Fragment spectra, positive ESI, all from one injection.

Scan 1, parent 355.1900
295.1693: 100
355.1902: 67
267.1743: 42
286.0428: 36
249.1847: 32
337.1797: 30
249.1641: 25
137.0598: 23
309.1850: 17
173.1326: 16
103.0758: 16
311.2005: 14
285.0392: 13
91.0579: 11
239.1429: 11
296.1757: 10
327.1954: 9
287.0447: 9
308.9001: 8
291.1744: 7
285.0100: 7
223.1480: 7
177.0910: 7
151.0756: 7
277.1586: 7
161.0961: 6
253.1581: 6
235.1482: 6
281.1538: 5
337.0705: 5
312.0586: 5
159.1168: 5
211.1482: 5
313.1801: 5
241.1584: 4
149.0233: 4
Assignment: Fragments: 295.1693 C20H23O2+, 267.1743 C19H23O+. Composition C22H27O4+; not identified further. RT = 2198 s.
Candidates, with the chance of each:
- CC(=O)C12CCC(C)=CCC13CCC2C(C)(C=CC=C(C)C(=O)O)OC3=O as [M+H-H2O]+: 5%
- CC12CCC(=O)C=C1C=CC1C3CCC4(CCC(=O)O4)C3(C)CC3OC312 as [M+H]+: 5%
- not listed: 90%

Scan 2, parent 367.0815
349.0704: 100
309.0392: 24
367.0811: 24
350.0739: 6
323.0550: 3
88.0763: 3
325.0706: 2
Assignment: Peaks explained: 349.0704 C20H13O6+, 309.0392 C17H9O6+. Likely formula C20H14O7 ([M+H]+, ion C20H15O7+). RT = 2200 s.
Candidates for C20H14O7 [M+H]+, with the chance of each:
- CC12CC=CC(O1)c1c(cc3c(c1O)C(=O)c1c(O)cc(O)cc1C3=O)O2: 20%
- not listed: 80%

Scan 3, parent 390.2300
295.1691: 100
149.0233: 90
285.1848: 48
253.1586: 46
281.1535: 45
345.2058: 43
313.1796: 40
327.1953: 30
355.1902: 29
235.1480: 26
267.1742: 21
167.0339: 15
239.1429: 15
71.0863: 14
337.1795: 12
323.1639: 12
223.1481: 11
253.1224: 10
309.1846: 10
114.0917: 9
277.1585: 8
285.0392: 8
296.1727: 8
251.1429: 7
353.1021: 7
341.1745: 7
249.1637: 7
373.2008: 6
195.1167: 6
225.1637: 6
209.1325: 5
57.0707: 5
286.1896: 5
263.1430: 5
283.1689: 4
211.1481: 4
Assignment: Fragment formulas: 295.1691 C20H23O2+, 149.0233 C8H5O3+. Likely formula C22H28O5 ([M+NH4]+, ion C22H32NO5+). Likely class: Prenol lipids. RT = 2204 s

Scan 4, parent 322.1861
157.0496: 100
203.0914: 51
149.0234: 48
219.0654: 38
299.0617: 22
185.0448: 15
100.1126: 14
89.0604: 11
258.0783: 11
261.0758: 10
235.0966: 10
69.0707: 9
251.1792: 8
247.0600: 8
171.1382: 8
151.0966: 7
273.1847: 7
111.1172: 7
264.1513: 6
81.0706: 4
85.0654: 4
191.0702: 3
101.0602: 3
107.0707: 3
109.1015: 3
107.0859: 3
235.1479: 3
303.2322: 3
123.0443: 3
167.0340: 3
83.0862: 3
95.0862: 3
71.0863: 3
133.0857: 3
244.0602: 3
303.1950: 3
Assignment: Fragments: 203.0914 C9H15O5+, 157.0496 C7H9O4+, 149.0234 C8H5O3+. Likely formula C14H24O7 ([M+NH4]+, ion C14H28NO7+). RT = 2205 s

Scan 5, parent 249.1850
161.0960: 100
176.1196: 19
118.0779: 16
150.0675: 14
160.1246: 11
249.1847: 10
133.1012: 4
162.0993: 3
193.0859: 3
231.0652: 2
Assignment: Composition C16H25O2+; not identified further. RT = 2205 s

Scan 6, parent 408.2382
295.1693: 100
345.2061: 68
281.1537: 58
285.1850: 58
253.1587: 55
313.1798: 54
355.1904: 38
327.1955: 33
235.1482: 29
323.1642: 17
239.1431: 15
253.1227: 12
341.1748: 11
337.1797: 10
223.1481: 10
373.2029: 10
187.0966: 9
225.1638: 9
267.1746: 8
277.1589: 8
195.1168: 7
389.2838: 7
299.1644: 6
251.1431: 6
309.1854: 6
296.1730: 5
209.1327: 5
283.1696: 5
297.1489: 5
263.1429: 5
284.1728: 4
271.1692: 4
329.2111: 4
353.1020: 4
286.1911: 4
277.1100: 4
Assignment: Fragments: 355.1904 C22H27O4+, 345.2061 C21H29O4+, 313.1798 C20H25O3+, 295.1693 C20H23O2+, 285.1850 C19H25O2+, 281.1537 C19H21O2+. Likely formula C22H30O6 ([M+NH4]+, ion C22H34NO6+). RT = 2206 s

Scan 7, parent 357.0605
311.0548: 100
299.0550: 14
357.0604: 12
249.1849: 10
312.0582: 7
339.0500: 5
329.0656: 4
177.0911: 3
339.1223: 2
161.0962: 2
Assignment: Fragments: 339.0500 C18H11O7+, 329.0656 C17H13O7+, 311.0548 C17H11O6+, 299.0550 C16H11O6+. Composition C18H13O8+; not identified further. RT = 2207 s

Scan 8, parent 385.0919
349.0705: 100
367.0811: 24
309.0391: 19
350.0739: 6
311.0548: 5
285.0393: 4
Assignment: Peaks explained: 367.0811 C20H15O7+, 349.0705 C20H13O6+, 311.0548 C17H11O6+, 309.0391 C17H9O6+. Likely formula C20H16O8 ([M+H]+, ion C20H17O8+). Likely class: Anthracenes. RT = 2207 s.
Candidates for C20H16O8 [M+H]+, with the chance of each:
- Nidurufin, CC12CCC(O)C(O1)c1c(cc3c(c1O)C(=O)c1c(O)cc(O)cc1C3=O)O2: 8%
- CC12CC(O)CC(O1)c1c(cc3c(c1O)C(=O)c1c(O)cc(O)cc1C3=O)O2 (in silico): 5%
- CC12Oc3cc4c(c(O)c3C(CCC1O)O2)C(=O)c1c(O)cc(O)cc1C4=O (in silico): 4%
- not listed: 83%

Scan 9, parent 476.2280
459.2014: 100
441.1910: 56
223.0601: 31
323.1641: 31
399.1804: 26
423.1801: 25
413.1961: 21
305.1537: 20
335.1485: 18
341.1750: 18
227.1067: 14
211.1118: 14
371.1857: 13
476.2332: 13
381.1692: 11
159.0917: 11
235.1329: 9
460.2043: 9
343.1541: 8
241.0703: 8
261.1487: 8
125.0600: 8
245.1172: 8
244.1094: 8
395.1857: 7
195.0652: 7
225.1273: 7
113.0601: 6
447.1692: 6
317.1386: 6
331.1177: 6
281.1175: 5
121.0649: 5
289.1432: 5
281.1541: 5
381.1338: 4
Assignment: Fragment formulas: 459.2014 C25H31O8+, 441.1910 C25H29O7+. Likely formula C25H30O8 ([M+NH4]+, ion C25H34NO8+). RT = 2210 s

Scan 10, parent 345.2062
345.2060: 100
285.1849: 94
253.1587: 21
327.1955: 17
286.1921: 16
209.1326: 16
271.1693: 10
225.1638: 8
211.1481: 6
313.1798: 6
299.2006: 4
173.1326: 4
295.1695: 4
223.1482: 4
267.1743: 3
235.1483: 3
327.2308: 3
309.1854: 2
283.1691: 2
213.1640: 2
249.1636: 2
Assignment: Fragment formulas: 327.1955 C21H27O3+, 285.1849 C19H25O2+, 253.1587 C18H21O+. Composition C21H29O4+; not identified further. RT = 2215 s

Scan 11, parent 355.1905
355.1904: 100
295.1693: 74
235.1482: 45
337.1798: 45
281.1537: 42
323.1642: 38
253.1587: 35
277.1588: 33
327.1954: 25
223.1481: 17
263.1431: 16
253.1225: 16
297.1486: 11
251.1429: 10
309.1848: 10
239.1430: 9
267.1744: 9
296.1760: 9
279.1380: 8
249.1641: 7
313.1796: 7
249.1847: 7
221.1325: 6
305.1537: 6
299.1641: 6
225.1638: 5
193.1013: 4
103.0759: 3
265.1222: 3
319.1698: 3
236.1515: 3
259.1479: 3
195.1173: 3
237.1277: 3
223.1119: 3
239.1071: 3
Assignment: Assigned ions: 337.1798 C22H25O3+, 295.1693 C20H23O2+, 235.1482 C18H19+. Composition C22H27O4+; not identified further. RT = 2215 s

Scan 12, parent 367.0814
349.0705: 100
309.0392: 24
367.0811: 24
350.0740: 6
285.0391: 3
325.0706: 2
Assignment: Fragment formulas: 349.0705 C20H13O6+, 309.0392 C17H9O6+. Likely formula C20H14O7 ([M+H]+, ion C20H15O7+). RT = 2216 s.
Candidates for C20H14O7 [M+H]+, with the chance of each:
- CC12CC=CC(O1)c1c(cc3c(c1O)C(=O)c1c(O)cc(O)cc1C3=O)O2: 20%
- not listed: 80%

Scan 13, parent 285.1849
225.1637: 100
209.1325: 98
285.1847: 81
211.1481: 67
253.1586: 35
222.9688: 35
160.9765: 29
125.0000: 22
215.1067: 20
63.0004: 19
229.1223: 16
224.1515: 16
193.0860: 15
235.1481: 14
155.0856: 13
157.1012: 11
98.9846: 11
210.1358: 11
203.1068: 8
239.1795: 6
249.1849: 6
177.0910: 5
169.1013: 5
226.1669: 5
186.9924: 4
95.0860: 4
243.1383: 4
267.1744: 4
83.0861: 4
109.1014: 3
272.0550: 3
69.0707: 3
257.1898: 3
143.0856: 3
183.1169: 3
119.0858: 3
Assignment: Fragments: 225.1637 C17H21+, 211.1481 C16H19+, 209.1325 C16H17+. Composition C19H25O2+; not identified further. RT = 2216 s

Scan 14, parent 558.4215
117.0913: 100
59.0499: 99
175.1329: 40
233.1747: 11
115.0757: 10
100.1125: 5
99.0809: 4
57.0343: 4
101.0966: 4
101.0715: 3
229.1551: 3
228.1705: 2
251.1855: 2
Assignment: Peaks explained: 233.1747 C12H25O4+, 175.1329 C9H19O3+, 117.0913 C6H13O2+, 59.0499 C3H7O+. [M+NH4]+ of C27H56O10: PPG (9), CC(O)COC(C)COC(C)COC(C)COC(C)COC(C)COC(C)COC(C)COC(C)CO. Likely class: Organooxygen compounds. RT = 2219 s.
Candidates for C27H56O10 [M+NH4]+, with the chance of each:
- PPG (9), CC(O)COC(C)COC(C)COC(C)COC(C)COC(C)COC(C)COC(C)COC(C)CO: 95%
- not listed: 5%

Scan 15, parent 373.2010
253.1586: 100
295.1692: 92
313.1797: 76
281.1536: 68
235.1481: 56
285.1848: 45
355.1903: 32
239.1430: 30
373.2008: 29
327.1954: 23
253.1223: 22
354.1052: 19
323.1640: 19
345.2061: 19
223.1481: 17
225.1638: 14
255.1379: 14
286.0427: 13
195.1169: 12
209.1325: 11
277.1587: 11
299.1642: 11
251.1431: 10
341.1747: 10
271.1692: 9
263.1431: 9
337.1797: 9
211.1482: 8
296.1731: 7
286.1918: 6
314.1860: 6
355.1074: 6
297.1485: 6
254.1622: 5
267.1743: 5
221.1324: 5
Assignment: Fragment formulas: 313.1797 C20H25O3+, 295.1692 C20H23O2+, 285.1848 C19H25O2+, 281.1536 C19H21O2+, 253.1586 C18H21O+, 235.1481 C18H19+. Composition C22H29O5+; not identified further. RT = 2222 s

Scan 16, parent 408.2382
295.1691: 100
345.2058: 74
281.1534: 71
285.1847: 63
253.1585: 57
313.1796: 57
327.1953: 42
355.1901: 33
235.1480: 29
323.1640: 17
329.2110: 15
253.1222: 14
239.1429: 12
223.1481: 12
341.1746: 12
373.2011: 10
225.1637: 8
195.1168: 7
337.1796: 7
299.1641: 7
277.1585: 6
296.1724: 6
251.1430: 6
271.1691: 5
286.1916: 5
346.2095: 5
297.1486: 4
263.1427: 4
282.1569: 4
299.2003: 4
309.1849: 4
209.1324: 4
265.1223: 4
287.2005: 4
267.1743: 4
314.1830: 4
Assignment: Fragments: 345.2058 C21H29O4+, 327.1953 C21H27O3+, 313.1796 C20H25O3+, 295.1691 C20H23O2+, 285.1847 C19H25O2+, 281.1534 C19H21O2+. Likely formula C22H30O6 ([M+NH4]+, ion C22H34NO6+). RT = 2222 s

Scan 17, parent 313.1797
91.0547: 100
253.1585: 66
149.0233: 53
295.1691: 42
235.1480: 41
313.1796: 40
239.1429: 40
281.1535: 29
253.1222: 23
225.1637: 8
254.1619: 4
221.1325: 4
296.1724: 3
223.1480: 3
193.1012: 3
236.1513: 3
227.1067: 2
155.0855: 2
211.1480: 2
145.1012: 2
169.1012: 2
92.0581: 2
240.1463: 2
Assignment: Assigned ions: 253.1585 C18H21O+, 91.0547 C7H7+. Composition C20H25O3+; not identified further. RT = 2223 s

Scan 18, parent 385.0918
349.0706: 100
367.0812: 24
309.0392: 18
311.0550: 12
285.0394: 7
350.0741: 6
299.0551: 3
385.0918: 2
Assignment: Fragments: 367.0812 C20H15O7+, 349.0706 C20H13O6+. Likely formula C20H16O8 ([M+H]+, ion C20H17O8+). Likely class: Anthracenes. RT = 2224 s.
Candidates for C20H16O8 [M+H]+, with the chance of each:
- Nidurufin, CC12CCC(O)C(O1)c1c(cc3c(c1O)C(=O)c1c(O)cc(O)cc1C3=O)O2: 8%
- CC12CC(O)CC(O1)c1c(cc3c(c1O)C(=O)c1c(O)cc(O)cc1C3=O)O2 (in silico): 5%
- CC12Oc3cc4c(c(O)c3C(CCC1O)O2)C(=O)c1c(O)cc(O)cc1C4=O (in silico): 4%
- not listed: 83%

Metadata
Species: Aspergillus nidulans
Mass spectrometer: Q Exactive
Preparation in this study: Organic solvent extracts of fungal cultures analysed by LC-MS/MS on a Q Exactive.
Genotype: wild type
Extract: organic solvent extract
Strain: FGSC A4
Project: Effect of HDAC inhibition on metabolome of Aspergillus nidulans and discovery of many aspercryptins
